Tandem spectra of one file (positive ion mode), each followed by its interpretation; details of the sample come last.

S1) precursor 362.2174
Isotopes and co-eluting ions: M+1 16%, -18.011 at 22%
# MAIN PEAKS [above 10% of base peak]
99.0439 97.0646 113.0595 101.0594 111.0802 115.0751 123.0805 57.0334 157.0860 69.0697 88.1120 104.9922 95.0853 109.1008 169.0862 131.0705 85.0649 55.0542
The ion is C17H32NO7+. Confidence 0.97. tR 2.5 min. CE 30.
Annotated peaks: m/z 55.0542 C4H7+; m/z 57.0334 C3H5O+; m/z 69.0697 C5H9+; m/z 85.0649 C5H9O+; m/z 95.0853 C7H11+; m/z 97.0646 C6H9O+; m/z 99.0439 C5H7O2+; m/z 101.0594 C5H9O2+; m/z 109.1008 C8H13+; m/z 111.0802 C7H11O+; m/z 113.0595 C6H9O2+; m/z 115.0751 C6H11O2+; m/z 123.0805 C8H11O+; m/z 131.0705 C6H11O3+; m/z 157.0860 C8H13O3+; m/z 169.0862 C9H13O3+

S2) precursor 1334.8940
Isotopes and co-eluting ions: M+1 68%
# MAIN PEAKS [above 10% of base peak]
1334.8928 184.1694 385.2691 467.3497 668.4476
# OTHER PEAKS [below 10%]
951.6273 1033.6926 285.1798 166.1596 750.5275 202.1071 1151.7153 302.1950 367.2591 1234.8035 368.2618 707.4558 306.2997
No confident match or formula. tR 2.6 min. CE 30.

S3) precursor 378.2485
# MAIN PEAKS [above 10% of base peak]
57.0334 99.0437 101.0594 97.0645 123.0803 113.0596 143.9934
The ion is C18H36NO7+. Confidence 0.99. tR 2.5 min. CE 30.
Annotated peaks: m/z 57.0334 C3H5O+; m/z 97.0645 C6H9O+; m/z 99.0437 C5H7O2+; m/z 101.0594 C5H9O2+; m/z 113.0596 C6H9O2+; m/z 123.0803 C8H11O+

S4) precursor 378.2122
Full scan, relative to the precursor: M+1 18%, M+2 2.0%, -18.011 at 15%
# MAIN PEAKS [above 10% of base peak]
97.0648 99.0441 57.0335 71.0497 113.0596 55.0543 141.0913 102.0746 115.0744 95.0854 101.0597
Ion C17H32NO8+, likely [M+NH4]+ of C17H28O8; structure open. Confidence 0.88. tR 2.5 min. CE 30.
Ranked candidates for C17H28O8 [M+NH4]+: C(OCC(COCC1CO1)(COCC1CO1)COCC1CO1)C1CO1: 28%; CCC(=O)OCC(COC(=O)CC)(COC(=O)CC)COC(=O)CC: 5%; other: 67%
Annotated peaks: m/z 55.0543 C4H7+; m/z 57.0335 C3H5O+; m/z 71.0497 C4H7O+; m/z 95.0854 C7H11+; m/z 97.0648 C6H9O+; m/z 99.0441 C5H7O2+; m/z 101.0597 C5H9O2+; m/z 113.0596 C6H9O2+; m/z 115.0744 C6H11O2+; m/z 141.0913 C8H13O2+

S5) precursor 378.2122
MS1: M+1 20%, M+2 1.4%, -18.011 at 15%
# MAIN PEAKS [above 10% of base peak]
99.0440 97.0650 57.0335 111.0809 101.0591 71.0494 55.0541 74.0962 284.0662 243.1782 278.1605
The ion is C17H32NO8+. Confidence 0.98. tR 2.4 min. CE 30.
Annotated peaks: m/z 55.0541 C4H7+; m/z 57.0335 C3H5O+; m/z 71.0494 C4H7O+; m/z 97.0650 C6H9O+; m/z 99.0440 C5H7O2+; m/z 101.0591 C5H9O2+; m/z 111.0809 C7H11O+

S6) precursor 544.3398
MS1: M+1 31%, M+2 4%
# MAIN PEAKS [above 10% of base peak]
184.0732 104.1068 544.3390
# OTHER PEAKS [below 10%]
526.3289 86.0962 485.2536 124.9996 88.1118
lysophosphatidylcholine; LPC 20:4; C28H50NO7P; [M+H]+. tR 2.5 min. CE 30.
Annotated peaks: m/z 86.0962 C5H12N+; m/z 104.1068 C5H14NO+; m/z 184.0732 C5H15NO4P+; m/z 526.3289 C28H49NO6P+; m/z 544.3390 precursor

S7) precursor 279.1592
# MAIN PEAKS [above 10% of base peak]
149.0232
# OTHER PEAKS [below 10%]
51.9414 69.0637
The ion is C16H23O4+. Likely class: Benzene and substituted derivatives. Confidence 0.97. tR 2.6 min. CE 30.
Ranked candidates for C16H22O4 [M+H]+: Dibutyl phthalate, CCCCOC(=O)c1ccccc1C(=O)OCCCC: 26%; Octyl hydrogen phthalate, CCCCCCCCOC(=O)c1ccccc1C(=O)O: 5%; Diisobutyl phthalate, CC(C)COC(=O)c1ccccc1C(=O)OCC(C)C: 4%; other: 65%
Annotated peaks: m/z 149.0232 C8H5O3+

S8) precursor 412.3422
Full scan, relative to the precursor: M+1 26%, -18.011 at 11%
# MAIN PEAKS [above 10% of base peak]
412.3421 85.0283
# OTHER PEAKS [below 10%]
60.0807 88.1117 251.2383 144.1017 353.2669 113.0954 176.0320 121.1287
[M+H]+ of CAR 17:1, C24H45NO4 (rule-based lipid annotation). Double-bond position and branching are not determined. tR 2.6 min. CE 30.
Annotated peaks: m/z 60.0807 C3H10N+; m/z 85.0283 C4H5O2+; m/z 88.1117 C5H14N+; m/z 144.1017 C7H14NO2+; m/z 412.3421 precursor

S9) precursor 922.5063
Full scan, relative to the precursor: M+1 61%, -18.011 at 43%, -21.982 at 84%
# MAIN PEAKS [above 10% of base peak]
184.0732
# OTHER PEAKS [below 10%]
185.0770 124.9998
No confident match or formula. tR 2.5 min. CE 30.

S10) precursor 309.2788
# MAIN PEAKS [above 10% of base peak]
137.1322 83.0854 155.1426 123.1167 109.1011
The ion is C20H37O2+. Confidence 1.00. tR 2.6 min. CE 30.
Annotated peaks: m/z 83.0854 C6H11+; m/z 109.1011 C8H13+; m/z 123.1167 C9H15+; m/z 137.1322 C10H17+; m/z 155.1426 C10H19O+

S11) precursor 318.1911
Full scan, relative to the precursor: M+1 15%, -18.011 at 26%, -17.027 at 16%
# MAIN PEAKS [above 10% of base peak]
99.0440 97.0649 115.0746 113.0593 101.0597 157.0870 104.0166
Ion C15H28NO6+, likely [M+NH4]+ of C15H24O6; structure open. Confidence 0.90. tR 2.6 min. CE 30.
Annotated peaks: m/z 97.0649 C6H9O+; m/z 99.0440 C5H7O2+; m/z 101.0597 C5H9O2+; m/z 113.0593 C6H9O2+; m/z 115.0746 C6H11O2+

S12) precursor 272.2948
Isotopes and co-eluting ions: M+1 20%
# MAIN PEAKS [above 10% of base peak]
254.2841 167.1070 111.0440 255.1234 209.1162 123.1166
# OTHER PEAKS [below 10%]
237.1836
Ion C17H38NO+, likely [M+H]+ of C17H37NO; structure open. Confidence 0.97. tR 2.5 min. CE 30.
Annotated peaks: m/z 123.1166 C9H15+; m/z 254.2841 C17H36N+

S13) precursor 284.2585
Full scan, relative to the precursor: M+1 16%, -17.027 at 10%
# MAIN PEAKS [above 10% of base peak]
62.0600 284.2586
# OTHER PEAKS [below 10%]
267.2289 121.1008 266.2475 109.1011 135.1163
Level 3: NAE 15:1 | C17H33NO2 | [M+H]+. The chain is known only by its carbons and double bonds. tR 2.6 min. CE 30.
Annotated peaks: m/z 62.0600 C2H8NO+; m/z 109.1011 C8H13+; m/z 121.1008 C9H13+; m/z 266.2475 C17H32NO+; m/z 284.2586 precursor

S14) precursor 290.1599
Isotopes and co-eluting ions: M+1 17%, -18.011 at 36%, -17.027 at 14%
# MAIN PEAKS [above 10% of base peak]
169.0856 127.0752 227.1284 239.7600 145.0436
The ion is C13H24NO6+. Confidence 0.92. tR 2.5 min. CE 30.
Annotated peaks: m/z 127.0752 C7H11O2+; m/z 169.0856 C9H13O3+; m/z 227.1284 C12H19O4+

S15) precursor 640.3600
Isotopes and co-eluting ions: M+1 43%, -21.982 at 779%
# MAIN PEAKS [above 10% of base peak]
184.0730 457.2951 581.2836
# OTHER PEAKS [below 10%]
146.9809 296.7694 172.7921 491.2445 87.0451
The ion is C31H56NNaO9P+. Likely class: Glycerophospholipids. This ion alone may not settle the call. Confidence 0.93. tR 2.6 min. CE 30.
Annotated peaks: m/z 146.9809 C2H5NaO4P+; m/z 457.2951 C28H41O5+; m/z 581.2836 C28H47NaO9P+

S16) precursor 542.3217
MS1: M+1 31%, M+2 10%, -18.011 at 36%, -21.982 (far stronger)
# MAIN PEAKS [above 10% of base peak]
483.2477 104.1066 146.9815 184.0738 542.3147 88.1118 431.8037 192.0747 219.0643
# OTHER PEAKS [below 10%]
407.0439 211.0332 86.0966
Ion C26H50NNaO7P+, likely [M+Na]+ of C26H50NO7P; structure open. Likely class: Glycerophospholipids. Confidence 0.96. tR 2.6 min. CE 30.
Annotated peaks: m/z 86.0966 C5H12N+; m/z 88.1118 C5H14N+; m/z 104.1066 C5H14NO+; m/z 146.9815 C2H5NaO4P+; m/z 211.0332 C4H13NaO6P+; m/z 219.0643 C12H11O4+; m/z 483.2477 C23H41NaO7P+; m/z 542.3147 precursor

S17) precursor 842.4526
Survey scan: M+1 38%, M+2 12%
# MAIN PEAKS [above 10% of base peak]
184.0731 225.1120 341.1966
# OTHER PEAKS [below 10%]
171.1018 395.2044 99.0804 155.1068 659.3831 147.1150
Unknown. tR 2.6 min. CE 30.

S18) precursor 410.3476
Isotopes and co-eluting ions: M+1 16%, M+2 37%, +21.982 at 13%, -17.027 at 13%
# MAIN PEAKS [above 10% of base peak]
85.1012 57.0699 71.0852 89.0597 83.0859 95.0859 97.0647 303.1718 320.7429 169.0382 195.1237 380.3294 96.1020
Ion C21H48NO6+, likely [M+NH4]+ of C21H44O6; structure open. Likely class: Organooxygen compounds. Confidence 0.90. tR 2.5 min. CE 30.
Ranked candidates for C21H44O6 [M+NH4]+: CCCCCCCCCCOCC(C)OCCOCCOCCOCCO (in silico): 9%; CCCCCCCCCCOCCCOCCOCCOCCOCCO (in silico): 5%; other: 86%
Annotated peaks: m/z 57.0699 C4H9+; m/z 71.0852 C5H11+; m/z 83.0859 C6H11+; m/z 85.1012 C6H13+; m/z 95.0859 C7H11+; m/z 97.0647 C6H9O+

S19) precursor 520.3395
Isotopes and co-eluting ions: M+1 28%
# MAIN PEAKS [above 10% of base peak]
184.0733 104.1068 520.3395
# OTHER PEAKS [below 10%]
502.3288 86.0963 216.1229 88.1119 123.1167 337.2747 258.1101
[M+H]+ of LPC 18:2, C26H50NO7P (rule-based lipid annotation). The chain is known only by its carbons and double bonds. tR 2.6 min. CE 30.
Annotated peaks: m/z 86.0963 C5H12N+; m/z 104.1068 C5H14NO+; m/z 184.0733 C5H15NO4P+; m/z 216.1229 C10H18NO4+; m/z 502.3288 C26H49NO6P+; m/z 520.3395 precursor

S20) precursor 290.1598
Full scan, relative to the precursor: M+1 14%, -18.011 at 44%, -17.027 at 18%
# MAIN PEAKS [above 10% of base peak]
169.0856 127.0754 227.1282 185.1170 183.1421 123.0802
Ion C13H24NO6+, likely [M+NH4]+ of C13H20O6; structure open. Confidence 0.92. tR 2.6 min. CE 30.
Annotated peaks: m/z 123.0802 C8H11O+; m/z 127.0754 C7H11O2+; m/z 169.0856 C9H13O3+; m/z 185.1170 C10H17O3+; m/z 227.1282 C12H19O4+

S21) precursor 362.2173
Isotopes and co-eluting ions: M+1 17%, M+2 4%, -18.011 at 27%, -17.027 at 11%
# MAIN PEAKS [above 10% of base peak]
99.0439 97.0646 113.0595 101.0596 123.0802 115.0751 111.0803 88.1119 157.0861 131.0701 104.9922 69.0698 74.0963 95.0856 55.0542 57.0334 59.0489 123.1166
The ion is C17H32NO7+. Confidence 0.98. tR 2.7 min. CE 30.
Annotated peaks: m/z 55.0542 C4H7+; m/z 57.0334 C3H5O+; m/z 59.0489 C3H7O+; m/z 69.0698 C5H9+; m/z 95.0856 C7H11+; m/z 97.0646 C6H9O+; m/z 99.0439 C5H7O2+; m/z 101.0596 C5H9O2+; m/z 111.0803 C7H11O+; m/z 113.0595 C6H9O2+; m/z 115.0751 C6H11O2+; m/z 123.0802 C8H11O+; m/z 123.1166 C9H15+; m/z 131.0701 C6H11O3+; m/z 157.0861 C8H13O3+

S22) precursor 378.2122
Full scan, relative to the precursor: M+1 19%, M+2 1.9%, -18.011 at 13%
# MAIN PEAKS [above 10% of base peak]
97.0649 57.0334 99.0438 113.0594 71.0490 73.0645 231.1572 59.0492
Ion formula probably C17H32NO8+. Confidence 0.78. tR 2.6 min. CE 30.
Annotated peaks: m/z 57.0334 C3H5O+; m/z 59.0492 C3H7O+; m/z 71.0490 C4H7O+; m/z 73.0645 C4H9O+; m/z 97.0649 C6H9O+; m/z 99.0438 C5H7O2+; m/z 113.0594 C6H9O2+

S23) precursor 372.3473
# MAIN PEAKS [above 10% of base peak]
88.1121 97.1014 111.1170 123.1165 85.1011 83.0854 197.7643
The ion is C22H46NO3+. Confidence 0.99. tR 2.6 min. CE 30.
Annotated peaks: m/z 83.0854 C6H11+; m/z 85.1011 C6H13+; m/z 88.1121 C5H14N+; m/z 97.1014 C7H13+; m/z 111.1170 C8H15+; m/z 123.1165 C9H15+

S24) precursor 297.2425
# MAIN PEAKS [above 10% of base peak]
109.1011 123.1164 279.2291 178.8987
The ion is C18H33O3+. Confidence 0.99. tR 2.6 min. CE 30.
Annotated peaks: m/z 109.1011 C8H13+; m/z 123.1164 C9H15+

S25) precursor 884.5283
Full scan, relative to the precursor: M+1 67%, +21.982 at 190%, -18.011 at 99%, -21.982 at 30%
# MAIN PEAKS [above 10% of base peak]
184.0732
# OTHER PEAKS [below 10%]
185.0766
Not annotated. tR 2.5 min. CE 30.

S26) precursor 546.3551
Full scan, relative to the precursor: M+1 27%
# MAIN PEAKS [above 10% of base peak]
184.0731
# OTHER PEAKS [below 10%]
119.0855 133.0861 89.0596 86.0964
The ion is C28H53NO7P+. Likely class: Glycerophospholipids. Confidence 0.99. tR 2.6 min. CE 30.
Annotated peaks: m/z 184.0731 C5H15NO4P+

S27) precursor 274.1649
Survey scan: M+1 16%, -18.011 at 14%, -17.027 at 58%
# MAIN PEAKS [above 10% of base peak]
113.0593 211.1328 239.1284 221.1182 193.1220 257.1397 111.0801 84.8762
Ion C13H24NO5+, likely [M+NH4]+ of C13H20O5; structure open. Confidence 0.94. tR 2.7 min. CE 30.
Ranked candidates for C13H20O5 [M+NH4]+: CC1CC(C)(C2OC(=O)C(C)C(O)C2C)OC1=O: 19%; CC(=O)C1(C)CC2(O)CC(C)(C(C)=O)OC2(C)O1: 8%; other: 73%
Annotated peaks: m/z 111.0801 C7H11O+; m/z 113.0593 C6H9O2+; m/z 193.1220 C12H17O2+; m/z 211.1328 C12H19O3+

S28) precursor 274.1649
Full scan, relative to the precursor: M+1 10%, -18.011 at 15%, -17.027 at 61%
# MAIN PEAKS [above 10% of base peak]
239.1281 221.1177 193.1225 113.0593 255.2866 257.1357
Ion C13H24NO5+, likely [M+NH4]+ of C13H20O5; structure open. Confidence 0.96. tR 2.5 min. CE 30.
Annotated peaks: m/z 113.0593 C6H9O2+; m/z 193.1225 C12H17O2+; m/z 221.1177 C13H17O3+; m/z 239.1281 C13H19O4+

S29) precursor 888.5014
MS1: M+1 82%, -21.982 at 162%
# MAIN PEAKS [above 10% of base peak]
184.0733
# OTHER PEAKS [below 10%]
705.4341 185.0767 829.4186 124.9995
Unknown. tR 2.5 min. CE 30.

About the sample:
Organism or sample type: Caenorhabditis elegans
Mass spectrometer: Thermo Orbitrap ID-X Tribrid
Medium: NGM plates with OP50, 51 mM NaCl
Method: positive mode lipidomics, C18
Time: day 1 adult
Material: whole worms (day 1 adults)
Genotype: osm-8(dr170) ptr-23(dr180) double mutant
Sample: sample source: C.Elegans tissue
Project: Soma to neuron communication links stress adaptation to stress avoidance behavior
